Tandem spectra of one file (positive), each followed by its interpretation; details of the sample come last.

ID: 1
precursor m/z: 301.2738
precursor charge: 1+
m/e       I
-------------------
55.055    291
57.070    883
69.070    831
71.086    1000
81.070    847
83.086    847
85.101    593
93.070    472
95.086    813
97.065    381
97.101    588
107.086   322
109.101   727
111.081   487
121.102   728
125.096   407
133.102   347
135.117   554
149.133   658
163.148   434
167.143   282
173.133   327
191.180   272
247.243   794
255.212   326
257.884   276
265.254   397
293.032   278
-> Likely formula C18H36O3 ([M+H]+, ion C18H37O3+). Class: Fatty Acyls. RT 567 s.
Ranked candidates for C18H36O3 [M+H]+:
0.13 18-hydroxyoctadecanoic acid, O=C(O)CCCCCCCCCCCCCCCCCO
0.07 10(S)-Hydroxyoctadecanoic acid, CCCCCCCCC(O)CCCCCCCCC(=O)O
0.80 something else

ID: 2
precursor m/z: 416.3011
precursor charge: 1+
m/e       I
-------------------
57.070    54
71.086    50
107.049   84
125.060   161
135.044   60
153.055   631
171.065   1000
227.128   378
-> Ion formula C22H42NO6+; adduct and structure open. Class: Carboxylic acids and derivatives. RT 611 s.

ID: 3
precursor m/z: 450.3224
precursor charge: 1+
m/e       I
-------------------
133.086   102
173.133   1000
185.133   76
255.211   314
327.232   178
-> Ion formula C26H44NO5+; adduct and structure open. Class: Prenol lipids. RT 571 s.

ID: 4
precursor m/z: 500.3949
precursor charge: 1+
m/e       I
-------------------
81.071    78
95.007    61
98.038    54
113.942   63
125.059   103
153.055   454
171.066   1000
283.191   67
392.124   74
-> Likely formula C28H50O6 ([M+NH4]+, ion C28H54NO6+). Class: Carboxylic acids and derivatives. RT 643 s.

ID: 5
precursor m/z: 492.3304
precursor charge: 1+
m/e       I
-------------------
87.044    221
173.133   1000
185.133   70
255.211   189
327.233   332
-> Likely formula C28H42O6 ([M+NH4]+, ion C28H46NO6+). Class: Prenol lipids. RT 601 s.
Ranked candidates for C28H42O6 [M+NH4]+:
0.23 CC(=O)OCCOCCOCCOC(=O)C1(C)CCCC2(C)c3ccc(C(C)C)cc3CCC12 (in silico)
0.77 something else

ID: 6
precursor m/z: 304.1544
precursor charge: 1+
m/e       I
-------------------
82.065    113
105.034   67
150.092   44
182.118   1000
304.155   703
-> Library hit: Cocaine; C17H21NO4; [M+H]+; COC(=O)C1C(OC(=O)c2ccccc2)CC2CCC1N2C. (Benzene and substituted derivatives). RT 183 s.

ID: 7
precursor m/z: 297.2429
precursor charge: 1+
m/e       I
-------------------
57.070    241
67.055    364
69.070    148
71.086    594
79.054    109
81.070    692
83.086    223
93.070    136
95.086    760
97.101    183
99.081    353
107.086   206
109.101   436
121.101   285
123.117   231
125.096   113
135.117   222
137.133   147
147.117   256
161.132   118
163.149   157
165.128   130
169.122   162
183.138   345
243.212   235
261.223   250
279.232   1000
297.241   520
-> C18H34O4, seen as [M+H-H2O]+: FA 18:1;O2. Ambiguous: 8-hydroxy-8-(3-octyloxiran-2-yl)octanoic acid fits too. Compound class: fatty acid. RT 569 s.

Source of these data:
Species: Mus musculus
Mass spectrometer: Q Exactive
Preparation in this study: Microflow LC on a Q Exactive.
Study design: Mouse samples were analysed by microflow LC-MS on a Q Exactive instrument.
Run details: method: microflow LC, Q Exactive
Project: 07192021 samples QE data
